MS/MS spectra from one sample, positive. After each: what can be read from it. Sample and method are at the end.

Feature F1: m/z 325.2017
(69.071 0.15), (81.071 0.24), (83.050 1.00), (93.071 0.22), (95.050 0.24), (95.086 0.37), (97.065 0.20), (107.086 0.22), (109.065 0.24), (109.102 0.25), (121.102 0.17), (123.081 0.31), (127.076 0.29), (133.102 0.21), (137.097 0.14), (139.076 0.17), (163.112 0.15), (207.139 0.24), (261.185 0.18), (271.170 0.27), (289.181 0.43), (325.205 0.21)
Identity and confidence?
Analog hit: FA 18:2;O3 | [M+H-H2O]+ | delta +13.9793 | +O -H2. (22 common, 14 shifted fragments) Ion formula C18H29O5+. The scaffold is a hypothesis. It comes off at 895 s.
Annotated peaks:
  69.071: C5H9+
  81.071: C6H9+
  83.050: C5H7O+
  93.071: C7H9+
  95.050: C6H7O+
  95.086: C7H11+
  97.065: C6H9O+
  107.086: C8H11+
  109.065: C7H9O+
  109.102: C8H13+
  121.102: C9H13+
  123.081: C8H11O+
  133.102: C10H13+ loss of C8H16O5
  137.097: C9H13O+ loss of C9H16O4
  139.076: C8H11O2+ loss of C10H18O3
  163.112: C11H15O+ loss of C7H14O4
  271.170: C18H23O2+ loss of 3 H2O
  289.181: C18H25O3+ loss of 2 H2O
  325.205: C18H29O5+ precursor

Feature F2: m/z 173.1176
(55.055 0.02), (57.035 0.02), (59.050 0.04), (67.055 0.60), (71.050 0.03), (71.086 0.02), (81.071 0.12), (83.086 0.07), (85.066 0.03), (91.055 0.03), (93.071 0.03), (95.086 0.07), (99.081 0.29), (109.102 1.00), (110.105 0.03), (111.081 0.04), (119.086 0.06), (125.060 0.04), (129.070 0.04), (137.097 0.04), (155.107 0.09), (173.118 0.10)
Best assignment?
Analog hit: FA 9:2 | [M+H]+ | delta +18.0106 | +H2O. 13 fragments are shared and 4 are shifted. Ion formula C9H17O3+. Suggests water added: a hydrated form, or a less dehydrated ion of the same compound. The link is tentative. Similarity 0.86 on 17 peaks. It comes off at 895 s.
Annotated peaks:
  55.055: C4H7+ loss of C5H10O3
  57.035: C3H5O+ loss of C6H12O2
  59.050: C3H7O+ loss of C6H10O2
  67.055: C5H7+ loss of C4H10O3
  71.050: C4H7O+ loss of C5H10O2
  81.071: C6H9+ loss of C3H8O3
  83.086: C6H11+ loss of C3H6O3
  85.066: C5H9O+ loss of C4H8O2
  91.055: C7H7+ loss of C2H10O3
  93.071: C7H9+ loss of C2H8O3
  95.086: C7H11+ loss of C2H6O3
  99.081: C6H11O+ loss of C3H6O2
  109.102: C8H13+ loss of CH2O2 + H2O
  111.081: C7H11O+ loss of C2H6O2
  119.086: C9H11+ loss of 3 H2O
  137.097: C9H13O+ loss of 2 H2O
  155.107: C9H15O2+ loss of H2O
  173.118: C9H17O3+ precursor

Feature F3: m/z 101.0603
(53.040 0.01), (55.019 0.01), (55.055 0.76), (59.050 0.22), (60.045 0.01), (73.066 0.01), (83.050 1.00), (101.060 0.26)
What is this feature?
Likely formula C5H8O2 ([M+H]+, ion C5H9O2+). (p = 0.95). It comes off at 895 s.
Candidates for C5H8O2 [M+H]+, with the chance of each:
  5-valerolactone, O=C1CCCCO1: 47%
  pent-2-enoic acid, CCC=CC(=O)O: 9%
  4-ethyloxetan-2-one, CCC1CC(=O)O1: 5%
  not listed: 39%
Annotated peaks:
  55.055: C4H7+ loss of CH2O2
  59.050: C3H7O+ loss of C2H2O
  83.050: C5H7O+ loss of H2O
  101.060: C5H9O2+ precursor

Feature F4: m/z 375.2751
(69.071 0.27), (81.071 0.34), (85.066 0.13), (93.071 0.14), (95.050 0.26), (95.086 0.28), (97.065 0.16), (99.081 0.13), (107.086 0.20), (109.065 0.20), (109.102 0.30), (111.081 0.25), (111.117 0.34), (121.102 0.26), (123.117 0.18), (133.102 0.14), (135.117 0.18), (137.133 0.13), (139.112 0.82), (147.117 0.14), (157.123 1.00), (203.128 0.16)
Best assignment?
Ion formula C20H39O6+; adduct and structure open. Another ion of the same compound would help confirm this. (p = 0.95). It comes off at 896 s.
Annotated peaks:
  69.071: C5H9+
  81.071: C6H9+
  85.066: C5H9O+
  93.071: C7H9+
  95.050: C6H7O+
  95.086: C7H11+
  97.065: C6H9O+
  99.081: C6H11O+
  107.086: C8H11+
  109.065: C7H9O+
  109.102: C8H13+
  111.081: C7H11O+
  111.117: C8H15+
  121.102: C9H13+
  123.117: C9H15+
  133.102: C10H13+
  135.117: C10H15+
  137.133: C10H17+
  139.112: C9H15O+
  147.117: C11H15+
  157.123: C9H17O2+
  203.128: C10H19O4+ loss of C10H20O2

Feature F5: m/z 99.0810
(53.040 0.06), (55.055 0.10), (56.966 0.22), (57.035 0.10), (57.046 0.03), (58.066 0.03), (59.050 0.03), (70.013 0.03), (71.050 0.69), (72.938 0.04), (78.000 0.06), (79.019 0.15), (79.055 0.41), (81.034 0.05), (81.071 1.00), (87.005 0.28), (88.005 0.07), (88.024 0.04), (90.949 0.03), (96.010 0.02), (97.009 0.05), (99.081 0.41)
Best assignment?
Ion formula C6H11O+; adduct and structure open. (p = 0.92). It comes off at 897 s.
Annotated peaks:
  53.040: C4H5+ loss of C2H6O
  55.055: C4H7+ loss of C2H4O
  57.035: C3H5O+ loss of C3H6
  71.050: C4H7O+ loss of C2H4
  81.071: C6H9+ loss of H2O
  99.081: C6H11O+ precursor

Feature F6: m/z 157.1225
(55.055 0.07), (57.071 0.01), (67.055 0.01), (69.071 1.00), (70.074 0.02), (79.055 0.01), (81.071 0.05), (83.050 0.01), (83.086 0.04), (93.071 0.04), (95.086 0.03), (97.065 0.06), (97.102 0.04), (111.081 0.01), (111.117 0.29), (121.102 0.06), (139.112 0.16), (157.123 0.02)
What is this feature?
Ion formula C9H17O2+; adduct and structure open. Class: Lactones. (p = 1.00) Co-elutes with F4, which gives this ion as a fragment: possibly formed in the source. It comes off at 897 s.
Annotated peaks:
  55.055: C4H7+ loss of C5H10O2
  69.071: C5H9+ loss of C4H8O2
  81.071: C6H9+ loss of C3H8O2
  97.065: C6H9O+ loss of C3H8O
  111.117: C8H15+ loss of CH2O2
  121.102: C9H13+ loss of 2 H2O
  139.112: C9H15O+ loss of H2O
  157.123: C9H17O2+ precursor

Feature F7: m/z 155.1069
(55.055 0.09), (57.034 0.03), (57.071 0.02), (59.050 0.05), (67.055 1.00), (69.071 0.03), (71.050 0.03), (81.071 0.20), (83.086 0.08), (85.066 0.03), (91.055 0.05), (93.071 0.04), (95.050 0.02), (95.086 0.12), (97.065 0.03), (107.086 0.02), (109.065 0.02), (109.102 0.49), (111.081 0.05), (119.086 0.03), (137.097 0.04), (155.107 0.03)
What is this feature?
Ion formula C9H15O2+; adduct and structure open. (p = 1.00). It comes off at 897 s.
Annotated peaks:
  55.055: C4H7+ loss of C5H8O2
  59.050: C3H7O+ loss of C6H8O
  67.055: C5H7+ loss of C4H8O2
  81.071: C6H9+ loss of C3H6O2
  83.086: C6H11+ loss of C3H4O2
  91.055: C7H7+ loss of C2H8O2
  95.086: C7H11+ loss of C2H4O2
  109.102: C8H13+ loss of CH2O2
  111.081: C7H11O+ loss of C2H4O
  155.107: C9H15O2+ precursor

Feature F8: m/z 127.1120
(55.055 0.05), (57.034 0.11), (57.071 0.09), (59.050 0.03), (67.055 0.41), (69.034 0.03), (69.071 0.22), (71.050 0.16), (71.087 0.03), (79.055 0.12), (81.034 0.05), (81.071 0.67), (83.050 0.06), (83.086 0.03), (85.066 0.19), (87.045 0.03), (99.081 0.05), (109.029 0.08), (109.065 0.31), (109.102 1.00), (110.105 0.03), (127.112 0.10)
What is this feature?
Ion formula C8H15O+; adduct and structure open. (p = 1.00). It comes off at 898 s.
Annotated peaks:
  55.055: C4H7+ loss of C4H8O
  57.034: C3H5O+ loss of C5H10
  57.071: C4H9+ loss of C4H6O
  67.055: C5H7+ loss of C3H8O
  69.071: C5H9+ loss of C3H6O
  71.050: C4H7O+ loss of C4H8
  79.055: C6H7+ loss of C2H8O
  81.071: C6H9+ loss of C2H6O
  83.050: C5H7O+ loss of C3H8
  85.066: C5H9O+ loss of C3H6
  99.081: C6H11O+ loss of C2H4
  109.102: C8H13+ loss of H2O
  127.112: C8H15O+ precursor

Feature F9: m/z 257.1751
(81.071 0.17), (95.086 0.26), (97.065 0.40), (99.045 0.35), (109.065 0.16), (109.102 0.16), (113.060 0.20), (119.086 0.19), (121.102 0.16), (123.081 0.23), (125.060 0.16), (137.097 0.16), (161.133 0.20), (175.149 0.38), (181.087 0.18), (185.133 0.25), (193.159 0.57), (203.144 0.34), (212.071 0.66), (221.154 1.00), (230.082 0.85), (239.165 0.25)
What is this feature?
Likely formula C14H24O4 ([M+H]+, ion C14H25O4+). (p = 0.92). It comes off at 898 s.
Annotated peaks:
  81.071: C6H9+ loss of C8H16O4
  95.086: C7H11+ loss of C7H14O4
  97.065: C6H9O+ loss of C8H16O3
  99.045: C5H7O2+ loss of C9H18O2
  109.065: C7H9O+ loss of C7H16O3
  109.102: C8H13+ loss of C6H12O4
  113.060: C6H9O2+ loss of C8H16O2
  119.086: C9H11+ loss of C5H14O4
  121.102: C9H13+ loss of C5H12O4
  123.081: C8H11O+ loss of C6H14O3
  125.060: C7H9O2+ loss of C7H16O2
  137.097: C9H13O+ loss of C5H12O3
  161.133: C12H17+ loss of C2H8O4
  175.149: C13H19+ loss of CH6O4
  185.133: C14H17+ loss of H8O4
  193.159: C13H21O+ loss of CH2O2 + H2O
  203.144: C14H19O+ loss of 3 H2O
  221.154: C14H21O2+ loss of 2 H2O
  239.165: C14H23O3+ loss of H2O

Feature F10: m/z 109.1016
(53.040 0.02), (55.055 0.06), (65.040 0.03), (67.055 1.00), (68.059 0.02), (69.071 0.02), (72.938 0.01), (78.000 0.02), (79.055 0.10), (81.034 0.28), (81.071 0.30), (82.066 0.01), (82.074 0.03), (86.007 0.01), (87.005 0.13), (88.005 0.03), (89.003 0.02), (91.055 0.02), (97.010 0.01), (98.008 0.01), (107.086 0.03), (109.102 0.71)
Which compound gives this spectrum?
Ion formula C8H13+; adduct and structure open. (p = 0.97). It comes off at 899 s.
Annotated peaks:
  55.055: C4H7+ loss of C4H6
  67.055: C5H7+ loss of C3H6
  79.055: C6H7+ loss of C2H6
  81.071: C6H9+ loss of C2H4
  109.102: C8H13+ precursor

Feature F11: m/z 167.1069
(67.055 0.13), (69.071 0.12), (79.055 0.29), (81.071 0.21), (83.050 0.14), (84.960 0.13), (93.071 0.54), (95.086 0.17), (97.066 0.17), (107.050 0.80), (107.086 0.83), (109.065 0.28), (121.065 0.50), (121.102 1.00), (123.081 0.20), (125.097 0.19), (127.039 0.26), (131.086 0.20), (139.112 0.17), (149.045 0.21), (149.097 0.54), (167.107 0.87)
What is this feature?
Ion formula C10H15O2+; adduct and structure open. May be an in-source fragment. (p = 1.00). It comes off at 899 s.
Annotated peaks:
  67.055: C5H7+ loss of C5H8O2
  69.071: C5H9+ loss of C5H6O2
  79.055: C6H7+ loss of C4H8O2
  81.071: C6H9+ loss of C4H6O2
  83.050: C5H7O+ loss of C5H8O
  93.071: C7H9+ loss of C3H6O2
  95.086: C7H11+ loss of C3H4O2
  97.066: C6H9O+ loss of C4H6O
  107.050: C7H7O+ loss of C3H8O
  107.086: C8H11+ loss of C2H4O2
  109.065: C7H9O+ loss of C3H6O
  121.065: C8H9O+ loss of C2H6O
  121.102: C9H13+ loss of CH2O2
  123.081: C8H11O+ loss of C2H4O
  125.097: C8H13O+ loss of C2H2O
  131.086: C10H11+ loss of 2 H2O
  139.112: C9H15O+ loss of CO
  149.097: C10H13O+ loss of H2O
  167.107: C10H15O2+ precursor

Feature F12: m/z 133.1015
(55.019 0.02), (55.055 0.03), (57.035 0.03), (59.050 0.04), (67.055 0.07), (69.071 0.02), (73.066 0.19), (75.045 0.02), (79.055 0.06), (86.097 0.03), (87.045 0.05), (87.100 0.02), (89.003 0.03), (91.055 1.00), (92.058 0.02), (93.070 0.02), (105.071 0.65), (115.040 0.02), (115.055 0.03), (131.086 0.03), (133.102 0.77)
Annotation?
Ion formula C10H13+; adduct and structure open. (p = 1.00). It comes off at 899 s.
Annotated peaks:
  67.055: C5H7+ loss of C5H6
  79.055: C6H7+ loss of C4H6
  91.055: C7H7+ loss of C3H6
  105.071: C8H9+ loss of C2H4
  133.102: C10H13+ precursor

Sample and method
Organism: Mus musculus
Mass spectrometer: Q-Exactive
Study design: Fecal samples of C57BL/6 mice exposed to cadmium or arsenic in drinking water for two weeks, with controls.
Run details: strain: C57BL/6; time: 2 weeks exposure; method: nanoLC Q-Exactive positive DDA; material: feces; medium: drinking water
Data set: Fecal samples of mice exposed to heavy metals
